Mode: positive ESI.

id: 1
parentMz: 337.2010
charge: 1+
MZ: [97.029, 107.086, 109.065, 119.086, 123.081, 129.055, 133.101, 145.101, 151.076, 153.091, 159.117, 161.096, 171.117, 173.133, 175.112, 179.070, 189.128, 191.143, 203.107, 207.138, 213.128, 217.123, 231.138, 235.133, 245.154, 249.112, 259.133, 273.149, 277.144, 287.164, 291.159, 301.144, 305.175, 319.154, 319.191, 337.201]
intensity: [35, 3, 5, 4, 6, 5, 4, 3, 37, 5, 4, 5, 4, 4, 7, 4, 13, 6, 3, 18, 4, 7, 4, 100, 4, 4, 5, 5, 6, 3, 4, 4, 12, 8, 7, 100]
Ion formula C19H29O5+; adduct and structure open. Confidence 1.00. tR 420 s.
Fragment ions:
  97.029 C5H5O2+
  109.065 C7H9O+
  119.086 C9H11+
  123.081 C8H11O+
  129.055 C6H9O3+
  133.101 C10H13+
  151.076 C9H11O2+
  153.091 C9H13O2+
  161.096 C11H13O+
  175.112 C12H15O+
  179.070 C10H11O3+
  189.128 C13H17O+
  191.143 C13H19O+
  207.138 C13H19O2+
  217.123 C14H17O2+
  231.138 C15H19O2+
  235.133 C14H19O3+
  259.133 C16H19O3+ loss of C3H10O2
  273.149 C17H21O3+ loss of C2H8O2
  277.144 C16H21O4+ loss of C3H8O
  305.175 C18H25O4+ loss of CH4O
  319.191 C19H27O4+ loss of H2O
  337.201 C19H29O5+ precursor

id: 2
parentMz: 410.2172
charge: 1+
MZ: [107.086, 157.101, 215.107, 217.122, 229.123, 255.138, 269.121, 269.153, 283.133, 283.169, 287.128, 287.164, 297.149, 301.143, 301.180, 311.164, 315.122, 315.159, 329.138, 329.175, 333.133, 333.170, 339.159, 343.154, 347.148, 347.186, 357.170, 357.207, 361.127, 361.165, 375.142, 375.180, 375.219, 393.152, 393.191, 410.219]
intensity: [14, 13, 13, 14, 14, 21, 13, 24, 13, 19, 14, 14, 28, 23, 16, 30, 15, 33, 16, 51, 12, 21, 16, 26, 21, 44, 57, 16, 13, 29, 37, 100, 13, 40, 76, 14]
Ion C21H32NO7+, likely [M+NH4]+ of C21H28O7; structure open. Confidence 0.98. tR 417 s.
Fragment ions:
  107.086 C8H11+
  157.101 C12H13+
  215.107 C14H15O2+
  217.122 C14H17O2+
  229.123 C15H17O2+
  269.153 C18H21O2+
  283.133 C18H19O3+
  283.169 C19H23O2+
  287.164 C18H23O3+
  297.149 C19H21O3+
  301.143 C18H21O4+
  301.180 C19H25O3+
  311.164 C20H23O3+ loss of CH9NO4
  315.122 C18H19O5+ loss of C3H13NO2
  315.159 C19H23O4+ loss of C2H9NO3
  329.138 C19H21O5+ loss of C2H11NO2
  329.175 C20H25O4+ loss of CH7NO3
  333.133 C18H21O6+ loss of C3H11NO
  333.170 C19H25O5+ loss of C2H7NO2
  339.159 C21H23O4+ loss of H9NO3
  343.154 C20H23O5+ loss of CH9NO2
  347.186 C20H27O5+ loss of CH5NO2
  357.170 C21H25O5+ loss of 2 H2O + NH3
  361.165 C20H25O6+ loss of CH7NO
  375.180 C21H27O6+ loss of H2O + NH3
  393.191 C21H29O7+ loss of NH3
  410.219 C21H32NO7+ precursor

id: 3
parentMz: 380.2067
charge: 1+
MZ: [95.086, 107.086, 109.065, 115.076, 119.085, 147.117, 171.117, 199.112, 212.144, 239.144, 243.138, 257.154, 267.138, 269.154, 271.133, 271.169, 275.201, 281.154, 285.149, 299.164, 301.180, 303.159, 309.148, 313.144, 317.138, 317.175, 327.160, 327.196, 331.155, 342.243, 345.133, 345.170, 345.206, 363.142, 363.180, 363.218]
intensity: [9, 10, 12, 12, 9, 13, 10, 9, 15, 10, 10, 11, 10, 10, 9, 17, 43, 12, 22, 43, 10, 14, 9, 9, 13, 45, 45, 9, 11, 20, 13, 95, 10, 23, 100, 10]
Ion C20H30NO6+, likely [M+NH4]+ of C20H26O6; structure open. Confidence 0.95. tR 421 s.
Fragment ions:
  95.086 C7H11+
  107.086 C8H11+
  109.065 C7H9O+
  115.076 C6H11O2+
  119.085 C9H11+
  147.117 C11H15+
  171.117 C13H15+
  199.112 C14H15O+
  212.144 C15H18N+
  239.144 C17H19O+
  243.138 C16H19O2+
  257.154 C17H21O2+
  267.138 C18H19O2+
  269.154 C18H21O2+
  271.133 C17H19O3+
  271.169 C18H23O2+
  275.201 C18H27O2+
  281.154 C19H21O2+ loss of CH9NO4
  285.149 C18H21O3+ loss of C2H9NO3
  299.164 C19H23O3+ loss of CH7NO3
  301.180 C19H25O3+ loss of CH5NO3
  303.159 C18H23O4+ loss of C2H7NO2
  309.148 C20H21O3+ loss of H9NO3
  313.144 C19H21O4+ loss of CH9NO2
  317.138 C18H21O5+ loss of C2H9NO
  317.175 C19H25O4+ loss of CH5NO2
  327.160 C20H23O4+ loss of 2 H2O + NH3
  331.155 C19H23O5+ loss of CH7NO
  345.170 C20H25O5+ loss of H2O + NH3
  363.180 C20H27O6+ loss of NH3

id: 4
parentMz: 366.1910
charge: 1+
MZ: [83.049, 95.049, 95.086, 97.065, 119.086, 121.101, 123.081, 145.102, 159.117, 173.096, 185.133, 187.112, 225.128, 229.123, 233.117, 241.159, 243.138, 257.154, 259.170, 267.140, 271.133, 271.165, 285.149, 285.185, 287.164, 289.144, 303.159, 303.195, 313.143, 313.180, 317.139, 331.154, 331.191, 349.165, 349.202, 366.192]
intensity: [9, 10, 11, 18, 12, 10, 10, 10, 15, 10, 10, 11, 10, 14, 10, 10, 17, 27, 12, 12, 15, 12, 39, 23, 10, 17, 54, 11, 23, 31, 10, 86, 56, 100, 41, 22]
Ion C19H28NO6+, likely [M+NH4]+ of C19H24O6; structure open. Confidence 0.96. tR 434 s.
Fragment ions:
  83.049 C5H7O+
  95.049 C6H7O+
  95.086 C7H11+
  97.065 C6H9O+
  119.086 C9H11+
  121.101 C9H13+
  123.081 C8H11O+
  145.102 C11H13+
  159.117 C12H15+
  173.096 C12H13O+
  185.133 C14H17+
  187.112 C13H15O+
  225.128 C16H17O+
  229.123 C15H17O2+
  233.117 C14H17O3+
  241.159 C17H21O+
  243.138 C16H19O2+
  257.154 C17H21O2+
  259.170 C17H23O2+
  271.133 C17H19O3+ loss of C2H9NO3
  285.149 C18H21O3+ loss of CH7NO3
  287.164 C18H23O3+ loss of CH5NO3
  289.144 C17H21O4+ loss of C2H7NO2
  303.159 C18H23O4+ loss of CH5NO2
  313.143 C19H21O4+ loss of 2 H2O + NH3
  317.139 C18H21O5+ loss of CH7NO
  331.154 C19H23O5+ loss of H2O + NH3
  349.165 C19H25O6+ loss of NH3
  366.192 C19H28NO6+ precursor

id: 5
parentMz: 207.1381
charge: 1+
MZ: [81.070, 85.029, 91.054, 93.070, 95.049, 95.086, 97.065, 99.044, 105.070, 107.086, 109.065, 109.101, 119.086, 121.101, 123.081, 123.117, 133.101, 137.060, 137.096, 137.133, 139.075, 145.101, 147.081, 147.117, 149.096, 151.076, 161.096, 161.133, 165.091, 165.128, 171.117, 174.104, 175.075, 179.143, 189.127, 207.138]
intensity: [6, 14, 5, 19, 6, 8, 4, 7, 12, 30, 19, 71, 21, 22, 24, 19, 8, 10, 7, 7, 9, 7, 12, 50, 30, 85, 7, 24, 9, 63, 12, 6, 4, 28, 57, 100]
Ion formula C13H19O2+; adduct and structure open. Confidence 1.00. tR 429 s.
Fragment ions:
  81.070 C6H9+
  85.029 C4H5O2+
  91.054 C7H7+
  93.070 C7H9+
  95.049 C6H7O+
  95.086 C7H11+
  97.065 C6H9O+
  99.044 C5H7O2+
  105.070 C8H9+
  107.086 C8H11+
  109.065 C7H9O+ loss of C6H10O
  109.101 C8H13+ loss of C5H6O2
  119.086 C9H11+ loss of C4H8O2
  121.101 C9H13+ loss of C4H6O2
  123.081 C8H11O+ loss of C5H8O
  123.117 C9H15+ loss of C4H4O2
  133.101 C10H13+ loss of C3H6O2
  137.060 C8H9O2+ loss of C5H10
  137.096 C9H13O+ loss of C4H6O
  137.133 C10H17+ loss of C3H2O2
  139.075 C8H11O2+ loss of C5H8
  145.101 C11H13+ loss of C2H6O2
  147.081 C10H11O+ loss of C3H8O
  147.117 C11H15+ loss of C2H4O2
  149.096 C10H13O+ loss of C3H6O
  151.076 C9H11O2+ loss of C4H8
  161.096 C11H13O+ loss of C2H6O
  161.133 C12H17+ loss of CH2O2
  165.091 C10H13O2+ loss of C3H6
  165.128 C11H17O+ loss of C2H2O
  171.117 C13H15+ loss of 2 H2O
  179.143 C12H19O+ loss of CO
  189.127 C13H17O+ loss of H2O
  207.138 C13H19O2+ precursor

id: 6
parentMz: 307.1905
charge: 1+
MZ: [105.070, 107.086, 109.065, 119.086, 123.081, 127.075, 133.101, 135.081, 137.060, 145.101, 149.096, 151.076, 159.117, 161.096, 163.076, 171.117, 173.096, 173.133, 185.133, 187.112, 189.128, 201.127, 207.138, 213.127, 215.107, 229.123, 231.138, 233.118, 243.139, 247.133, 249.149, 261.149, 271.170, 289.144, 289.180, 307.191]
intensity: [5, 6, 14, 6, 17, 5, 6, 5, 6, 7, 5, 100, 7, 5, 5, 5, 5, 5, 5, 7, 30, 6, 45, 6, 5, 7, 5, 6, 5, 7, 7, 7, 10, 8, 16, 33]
Ion formula C18H27O4+; adduct and structure open. Confidence 1.00. tR 422 s.
Fragment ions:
  105.070 C8H9+
  107.086 C8H11+
  109.065 C7H9O+
  119.086 C9H11+
  123.081 C8H11O+
  127.075 C7H11O2+
  133.101 C10H13+
  135.081 C9H11O+
  137.060 C8H9O2+
  145.101 C11H13+
  149.096 C10H13O+
  151.076 C9H11O2+
  159.117 C12H15+
  161.096 C11H13O+
  163.076 C10H11O2+
  171.117 C13H15+
  173.096 C12H13O+
  173.133 C13H17+
  185.133 C14H17+
  187.112 C13H15O+
  189.128 C13H17O+
  201.127 C14H17O+
  207.138 C13H19O2+
  213.127 C15H17O+ loss of C3H10O3
  229.123 C15H17O2+ loss of C3H10O2
  231.138 C15H19O2+ loss of C3H8O2
  233.118 C14H17O3+ loss of C4H10O
  243.139 C16H19O2+ loss of C2H8O2
  247.133 C15H19O3+ loss of C3H8O
  249.149 C15H21O3+ loss of C3H6O
  261.149 C16H21O3+ loss of C2H6O
  271.170 C18H23O2+ loss of 2 H2O
  289.180 C18H25O3+ loss of H2O
  307.191 C18H27O4+ precursor

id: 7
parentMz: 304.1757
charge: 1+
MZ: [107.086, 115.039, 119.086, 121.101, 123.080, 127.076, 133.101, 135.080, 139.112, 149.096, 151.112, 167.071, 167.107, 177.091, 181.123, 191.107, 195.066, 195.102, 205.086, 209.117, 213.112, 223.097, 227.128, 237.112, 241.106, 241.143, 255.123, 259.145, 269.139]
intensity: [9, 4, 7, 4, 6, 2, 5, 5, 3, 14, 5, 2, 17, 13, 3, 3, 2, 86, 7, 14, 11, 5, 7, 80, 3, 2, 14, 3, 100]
Ion formula C14H26NO6+; adduct and structure open. Confidence 1.00. tR 433 s.
Fragment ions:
  107.086 C8H11+
  119.086 C9H11+
  121.101 C9H13+
  123.080 C8H11O+
  133.101 C10H13+
  135.080 C9H11O+
  149.096 C10H13O+
  151.112 C10H15O+
  167.107 C10H15O2+
  177.091 C11H13O2+
  195.102 C11H15O3+
  205.086 C12H13O3+ loss of C2H13NO3
  209.117 C12H17O3+ loss of C2H9NO3
  213.112 C11H17O4+ loss of C3H9NO2
  223.097 C12H15O4+ loss of C2H11NO2
  227.128 C12H19O4+ loss of C2H7NO2
  237.112 C13H17O4+ loss of CH9NO2
  255.123 C13H19O5+ loss of CH7NO
  269.139 C14H21O5+ loss of H2O + NH3

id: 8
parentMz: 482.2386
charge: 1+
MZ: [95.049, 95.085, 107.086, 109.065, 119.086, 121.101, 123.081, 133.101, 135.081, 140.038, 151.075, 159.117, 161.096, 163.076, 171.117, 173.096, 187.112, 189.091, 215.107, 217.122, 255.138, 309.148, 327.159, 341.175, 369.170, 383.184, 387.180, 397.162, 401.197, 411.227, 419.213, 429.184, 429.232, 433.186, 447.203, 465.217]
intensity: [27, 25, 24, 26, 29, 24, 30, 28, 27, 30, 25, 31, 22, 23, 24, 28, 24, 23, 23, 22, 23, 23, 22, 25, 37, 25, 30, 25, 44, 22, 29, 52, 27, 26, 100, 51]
Ion formula C24H36NO9+; adduct and structure open. Confidence 1.00. tR 415 s.
Fragment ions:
  95.049 C6H7O+
  95.085 C7H11+
  107.086 C8H11+
  109.065 C7H9O+
  119.086 C9H11+
  121.101 C9H13+
  123.081 C8H11O+
  133.101 C10H13+
  135.081 C9H11O+
  151.075 C9H11O2+
  159.117 C12H15+
  161.096 C11H13O+
  163.076 C10H11O2+
  171.117 C13H15+
  173.096 C12H13O+
  187.112 C13H15O+
  189.091 C12H13O2+
  215.107 C14H15O2+
  217.122 C14H17O2+
  255.138 C17H19O2+
  341.175 C21H25O4+
  369.170 C22H25O5+
  387.180 C22H27O6+ loss of C2H9NO3
  401.197 C23H29O6+ loss of CH7NO3
  411.227 C21H33NO7+•
  433.186 C23H29O8+ loss of CH7NO
  447.203 C24H31O8+ loss of H2O + NH3

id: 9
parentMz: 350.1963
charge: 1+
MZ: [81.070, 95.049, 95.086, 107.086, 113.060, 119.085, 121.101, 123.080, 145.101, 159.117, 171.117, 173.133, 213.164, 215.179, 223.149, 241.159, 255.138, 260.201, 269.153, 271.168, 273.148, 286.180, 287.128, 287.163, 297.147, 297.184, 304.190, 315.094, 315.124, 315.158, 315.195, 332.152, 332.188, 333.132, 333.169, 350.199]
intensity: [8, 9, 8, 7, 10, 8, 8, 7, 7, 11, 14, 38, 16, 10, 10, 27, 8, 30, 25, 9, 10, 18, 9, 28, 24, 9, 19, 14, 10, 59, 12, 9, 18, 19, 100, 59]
Ion formula C19H28NO5+; adduct and structure open. Confidence 0.99. tR 416 s.
Fragment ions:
  81.070 C6H9+
  95.049 C6H7O+
  95.086 C7H11+
  107.086 C8H11+
  113.060 C6H9O2+
  119.085 C9H11+
  121.101 C9H13+
  123.080 C8H11O+
  145.101 C11H13+
  159.117 C12H15+
  171.117 C13H15+
  173.133 C13H17+
  213.164 C16H21+
  215.179 C16H23+
  223.149 C17H19+
  241.159 C17H21O+
  255.138 C17H19O2+ loss of C2H9NO3
  260.201 C17H26NO+ loss of C2H2O4
  286.180 C18H24NO2+ loss of CH2O2 + H2O
  287.128 C17H19O4+ loss of C2H9NO
  304.190 C18H26NO3+ loss of CH2O2
  333.169 C19H25O5+ loss of NH3
  350.199 C19H28NO5+ precursor

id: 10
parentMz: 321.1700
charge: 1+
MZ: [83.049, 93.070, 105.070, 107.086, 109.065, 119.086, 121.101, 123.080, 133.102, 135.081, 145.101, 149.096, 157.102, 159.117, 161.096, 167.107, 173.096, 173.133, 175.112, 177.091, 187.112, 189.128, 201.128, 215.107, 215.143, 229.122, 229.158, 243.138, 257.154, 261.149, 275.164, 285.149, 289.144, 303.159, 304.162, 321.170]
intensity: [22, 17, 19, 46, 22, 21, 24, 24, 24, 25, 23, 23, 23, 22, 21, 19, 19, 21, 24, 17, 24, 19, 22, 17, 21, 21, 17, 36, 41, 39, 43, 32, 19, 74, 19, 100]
Ion formula C18H25O5+; adduct and structure open. Confidence 1.00. tR 428 s.
Fragment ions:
  83.049 C5H7O+
  93.070 C7H9+
  105.070 C8H9+
  107.086 C8H11+
  109.065 C7H9O+
  119.086 C9H11+
  121.101 C9H13+
  123.080 C8H11O+
  133.102 C10H13+
  135.081 C9H11O+
  145.101 C11H13+
  149.096 C10H13O+
  157.102 C12H13+
  159.117 C12H15+
  161.096 C11H13O+
  167.107 C10H15O2+
  173.096 C12H13O+
  173.133 C13H17+
  175.112 C12H15O+
  177.091 C11H13O2+
  187.112 C13H15O+
  189.128 C13H17O+
  201.128 C14H17O+
  215.107 C14H15O2+
  215.143 C15H19O+
  229.122 C15H17O2+ loss of C3H8O3
  229.158 C16H21O+ loss of C2H4O4
  243.138 C16H19O2+ loss of C2H6O3
  257.154 C17H21O2+ loss of CH2O2 + H2O
  261.149 C16H21O3+ loss of C2H4O2
  275.164 C17H23O3+ loss of CH2O2
  285.149 C18H21O3+ loss of 2 H2O
  289.144 C17H21O4+ loss of CH4O
  303.159 C18H23O4+ loss of H2O
  321.170 C18H25O5+ precursor

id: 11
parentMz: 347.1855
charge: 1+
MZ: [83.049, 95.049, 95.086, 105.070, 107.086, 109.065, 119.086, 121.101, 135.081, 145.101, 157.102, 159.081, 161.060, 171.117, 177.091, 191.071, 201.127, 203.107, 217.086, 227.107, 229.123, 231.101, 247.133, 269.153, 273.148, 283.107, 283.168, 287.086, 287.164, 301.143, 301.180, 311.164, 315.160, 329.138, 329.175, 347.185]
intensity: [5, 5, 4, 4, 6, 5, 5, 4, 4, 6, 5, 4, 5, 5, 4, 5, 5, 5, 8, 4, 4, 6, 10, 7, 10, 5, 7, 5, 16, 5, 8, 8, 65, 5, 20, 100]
Ion formula C20H27O5+; adduct and structure open. Confidence 0.99. tR 420 s.
Fragment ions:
  83.049 C5H7O+
  95.049 C6H7O+
  95.086 C7H11+
  105.070 C8H9+
  107.086 C8H11+
  109.065 C7H9O+
  119.086 C9H11+
  121.101 C9H13+
  135.081 C9H11O+
  145.101 C11H13+
  157.102 C12H13+
  159.081 C11H11O+
  161.060 C10H9O2+
  171.117 C13H15+
  177.091 C11H13O2+
  191.071 C11H11O3+
  201.127 C14H17O+
  203.107 C13H15O2+
  217.086 C13H13O3+
  227.107 C15H15O2+
  229.123 C15H17O2+
  231.101 C14H15O3+
  247.133 C15H19O3+
  269.153 C18H21O2+ loss of C2H6O3
  273.148 C17H21O3+ loss of C3H6O2
  287.164 C18H23O3+ loss of C2H4O2
  301.143 C18H21O4+ loss of C2H6O
  301.180 C19H25O3+ loss of CH2O2
  311.164 C20H23O3+ loss of 2 H2O
  315.160 C19H23O4+ loss of CH4O
  329.175 C20H25O4+ loss of H2O
  347.185 C20H27O5+ precursor

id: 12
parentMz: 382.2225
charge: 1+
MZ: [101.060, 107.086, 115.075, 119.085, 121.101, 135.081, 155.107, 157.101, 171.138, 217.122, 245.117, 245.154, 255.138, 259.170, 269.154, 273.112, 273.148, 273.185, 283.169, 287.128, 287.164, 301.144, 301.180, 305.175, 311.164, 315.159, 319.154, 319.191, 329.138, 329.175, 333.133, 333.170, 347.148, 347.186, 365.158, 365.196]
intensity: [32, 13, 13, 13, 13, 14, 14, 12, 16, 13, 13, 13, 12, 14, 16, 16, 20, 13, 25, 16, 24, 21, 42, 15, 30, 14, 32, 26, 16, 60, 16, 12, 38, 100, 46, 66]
Ion C20H32NO6+, likely [M+NH4]+ of C20H28O6; structure open. Confidence 0.94. tR 427 s.
Fragment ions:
  101.060 C5H9O2+
  107.086 C8H11+
  115.075 C6H11O2+
  119.085 C9H11+
  121.101 C9H13+
  135.081 C9H11O+
  155.107 C9H15O2+
  157.101 C12H13+
  171.138 C10H19O2+
  217.122 C14H17O2+
  245.154 C16H21O2+
  255.138 C17H19O2+
  259.170 C17H23O2+
  269.154 C18H21O2+
  273.148 C17H21O3+
  273.185 C18H25O2+
  283.169 C19H23O2+ loss of CH9NO4
  287.128 C17H19O4+ loss of C3H13NO2
  287.164 C18H23O3+ loss of C2H9NO3
  301.144 C18H21O4+ loss of C2H11NO2
  301.180 C19H25O3+ loss of CH7NO3
  305.175 C18H25O4+ loss of C2H7NO2
  311.164 C20H23O3+ loss of H9NO3
  315.159 C19H23O4+ loss of CH9NO2
  319.154 C18H23O5+ loss of C2H9NO
  319.191 C19H27O4+ loss of CH5NO2
  329.175 C20H25O4+ loss of 2 H2O + NH3
  333.170 C19H25O5+ loss of CH7NO
  347.186 C20H27O5+ loss of H2O + NH3
  365.196 C20H29O6+ loss of NH3

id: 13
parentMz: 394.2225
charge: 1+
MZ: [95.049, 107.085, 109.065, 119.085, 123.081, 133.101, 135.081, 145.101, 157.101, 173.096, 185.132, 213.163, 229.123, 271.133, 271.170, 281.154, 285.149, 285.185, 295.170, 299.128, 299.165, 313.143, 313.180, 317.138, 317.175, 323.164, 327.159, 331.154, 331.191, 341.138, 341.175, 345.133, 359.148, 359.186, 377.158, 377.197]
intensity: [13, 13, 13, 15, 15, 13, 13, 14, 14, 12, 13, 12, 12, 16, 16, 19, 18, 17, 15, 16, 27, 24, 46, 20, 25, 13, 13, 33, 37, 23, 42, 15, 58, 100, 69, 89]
Ion C21H32NO6+, likely [M+NH4]+ of C21H28O6; structure open. Confidence 0.97. tR 427 s.
Fragment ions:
  95.049 C6H7O+
  107.085 C8H11+
  109.065 C7H9O+
  119.085 C9H11+
  123.081 C8H11O+
  133.101 C10H13+
  135.081 C9H11O+
  145.101 C11H13+
  157.101 C12H13+
  173.096 C12H13O+
  185.132 C14H17+
  213.163 C16H21+
  229.123 C15H17O2+
  271.170 C18H23O2+
  281.154 C19H21O2+
  285.149 C18H21O3+
  285.185 C19H25O2+
  295.170 C20H23O2+ loss of CH9NO4
  299.128 C18H19O4+ loss of C3H13NO2
  299.165 C19H23O3+ loss of C2H9NO3
  313.143 C19H21O4+ loss of C2H11NO2
  313.180 C20H25O3+ loss of CH7NO3
  317.138 C18H21O5+ loss of C3H11NO
  317.175 C19H25O4+ loss of C2H7NO2
  323.164 C21H23O3+ loss of H9NO3
  327.159 C20H23O4+ loss of CH9NO2
  331.154 C19H23O5+ loss of C2H9NO
  331.191 C20H27O4+ loss of CH5NO2
  341.175 C21H25O4+ loss of 2 H2O + NH3
  359.186 C21H27O5+ loss of H2O + NH3
  377.197 C21H29O6+ loss of NH3

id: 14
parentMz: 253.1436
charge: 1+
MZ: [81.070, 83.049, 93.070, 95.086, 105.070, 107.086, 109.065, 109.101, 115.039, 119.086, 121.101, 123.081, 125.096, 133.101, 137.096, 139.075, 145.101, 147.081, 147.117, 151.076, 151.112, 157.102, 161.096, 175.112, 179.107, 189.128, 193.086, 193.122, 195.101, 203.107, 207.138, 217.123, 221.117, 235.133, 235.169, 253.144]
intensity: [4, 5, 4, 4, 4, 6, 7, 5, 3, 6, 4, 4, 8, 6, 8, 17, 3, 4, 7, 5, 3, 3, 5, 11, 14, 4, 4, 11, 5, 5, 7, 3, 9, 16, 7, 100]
Ion formula C14H21O4+; adduct and structure open. Confidence 1.00. tR 428 s.
Fragment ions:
  81.070 C6H9+
  83.049 C5H7O+
  93.070 C7H9+
  95.086 C7H11+
  105.070 C8H9+
  107.086 C8H11+
  109.065 C7H9O+
  109.101 C8H13+
  115.039 C5H7O3+
  119.086 C9H11+
  121.101 C9H13+
  123.081 C8H11O+
  125.096 C8H13O+
  133.101 C10H13+
  137.096 C9H13O+
  139.075 C8H11O2+
  145.101 C11H13+
  147.081 C10H11O+
  147.117 C11H15+
  151.076 C9H11O2+
  151.112 C10H15O+
  157.102 C12H13+ loss of C2H8O4
  161.096 C11H13O+ loss of C3H8O3
  175.112 C12H15O+ loss of C2H6O3
  179.107 C11H15O2+ loss of C3H6O2
  189.128 C13H17O+ loss of CH2O2 + H2O
  193.086 C11H13O3+ loss of C3H8O
  193.122 C12H17O2+ loss of C2H4O2
  195.101 C11H15O3+ loss of C3H6O
  203.107 C13H15O2+ loss of CH6O2
  207.138 C13H19O2+ loss of CH2O2
  217.123 C14H17O2+ loss of 2 H2O
  221.117 C13H17O3+ loss of CH4O
  235.133 C14H19O3+ loss of H2O
  253.144 C14H21O4+ precursor

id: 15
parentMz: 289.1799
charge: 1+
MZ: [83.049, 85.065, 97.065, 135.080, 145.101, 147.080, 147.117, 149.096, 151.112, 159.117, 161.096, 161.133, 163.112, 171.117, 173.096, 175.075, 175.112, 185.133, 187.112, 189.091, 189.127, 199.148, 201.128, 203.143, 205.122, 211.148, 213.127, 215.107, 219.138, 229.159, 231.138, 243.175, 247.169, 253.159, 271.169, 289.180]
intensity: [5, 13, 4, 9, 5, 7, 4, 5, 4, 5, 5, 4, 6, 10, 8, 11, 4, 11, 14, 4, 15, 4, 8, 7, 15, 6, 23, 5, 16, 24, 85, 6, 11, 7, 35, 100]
Ion formula C18H25O3+; adduct and structure open. Confidence 1.00. tR 428 s.
Fragment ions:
  83.049 C5H7O+
  85.065 C5H9O+
  97.065 C6H9O+
  135.080 C9H11O+
  145.101 C11H13+
  147.080 C10H11O+
  147.117 C11H15+
  149.096 C10H13O+
  151.112 C10H15O+
  159.117 C12H15+
  161.096 C11H13O+
  161.133 C12H17+
  163.112 C11H15O+
  171.117 C13H15+
  173.096 C12H13O+
  175.075 C11H11O2+
  175.112 C12H15O+
  185.133 C14H17+
  187.112 C13H15O+
  189.091 C12H13O2+
  189.127 C13H17O+
  199.148 C15H19+ loss of C3H6O3
  201.128 C14H17O+ loss of C4H8O2
  203.143 C14H19O+ loss of C4H6O2
  205.122 C13H17O2+ loss of C5H8O
  211.148 C16H19+ loss of C2H6O3
  213.127 C15H17O+ loss of C3H8O2
  215.107 C14H15O2+ loss of C4H10O
  219.138 C14H19O2+ loss of C4H6O
  229.159 C16H21O+ loss of C2H4O2
  231.138 C15H19O2+ loss of C3H6O
  243.175 C17H23O+ loss of CH2O2
  247.169 C16H23O2+ loss of C2H2O
  253.159 C18H21O+ loss of 2 H2O
  271.169 C18H23O2+ loss of H2O
  289.180 C18H25O3+ precursor

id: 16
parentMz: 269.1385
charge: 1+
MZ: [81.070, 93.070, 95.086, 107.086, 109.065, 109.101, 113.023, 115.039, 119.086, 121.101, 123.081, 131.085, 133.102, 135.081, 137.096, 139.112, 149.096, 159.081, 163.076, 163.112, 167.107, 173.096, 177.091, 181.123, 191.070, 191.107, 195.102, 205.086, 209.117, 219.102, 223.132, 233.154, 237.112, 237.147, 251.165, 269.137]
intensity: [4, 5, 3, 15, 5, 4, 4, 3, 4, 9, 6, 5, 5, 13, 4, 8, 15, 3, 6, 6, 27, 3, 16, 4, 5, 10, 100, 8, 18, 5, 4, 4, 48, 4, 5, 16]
Ion formula C14H21O5+; adduct and structure open. Confidence 1.00. tR 432 s.
Fragment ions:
  93.070 C7H9+
  107.086 C8H11+
  109.065 C7H9O+
  109.101 C8H13+
  119.086 C9H11+
  121.101 C9H13+
  123.081 C8H11O+
  131.085 C10H11+
  133.102 C10H13+
  135.081 C9H11O+
  139.112 C9H15O+
  149.096 C10H13O+
  163.076 C10H11O2+
  163.112 C11H15O+
  167.107 C10H15O2+
  177.091 C11H13O2+ loss of C3H8O3
  181.123 C11H17O2+ loss of C3H4O3
  191.070 C11H11O3+ loss of C3H10O2
  191.107 C12H15O2+ loss of C2H6O3
  195.102 C11H15O3+ loss of C3H6O2
  205.086 C12H13O3+ loss of C2H8O2
  209.117 C12H17O3+ loss of C2H4O2
  219.102 C13H15O3+ loss of CH6O2
  237.112 C13H17O4+ loss of CH4O
  269.137 C14H21O5+ precursor

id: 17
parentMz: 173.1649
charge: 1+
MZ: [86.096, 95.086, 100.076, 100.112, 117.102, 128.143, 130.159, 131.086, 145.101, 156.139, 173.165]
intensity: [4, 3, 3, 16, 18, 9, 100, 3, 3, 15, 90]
Ion C9H21N2O+, likely [M+H]+ of C9H20N2O; structure open. Likely class: Organic carbonic acids and derivatives. Confidence 0.97. tR 426 s.
Fragment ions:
  86.096 C5H12N+ loss of C4H9NO
  100.112 C6H14N+ loss of C3H7NO
  117.102 C5H13N2O+ loss of C4H8
  128.143 C8H18N+ loss of CH3NO
  130.159 C8H20N+ loss of HNCO
  156.139 C9H18NO+ loss of NH3
  173.165 C9H21N2O+ precursor
Candidates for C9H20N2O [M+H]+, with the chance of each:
  1,1-dibutylurea, CCCCN(CCCC)C(N)=O 0.46
  other 0.54

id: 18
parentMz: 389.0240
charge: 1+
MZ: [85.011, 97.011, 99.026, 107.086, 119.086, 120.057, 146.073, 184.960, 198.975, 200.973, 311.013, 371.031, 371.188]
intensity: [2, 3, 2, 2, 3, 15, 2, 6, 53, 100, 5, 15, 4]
Not annotated. tR 429 s.

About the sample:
Source given for the study: Ocean Environmental Samples
MS platform: Q Exactive
Run details: method: Q Exactive LC-MS
Project: 220420 PlumesBlooms EnvMetabOrbi
Repository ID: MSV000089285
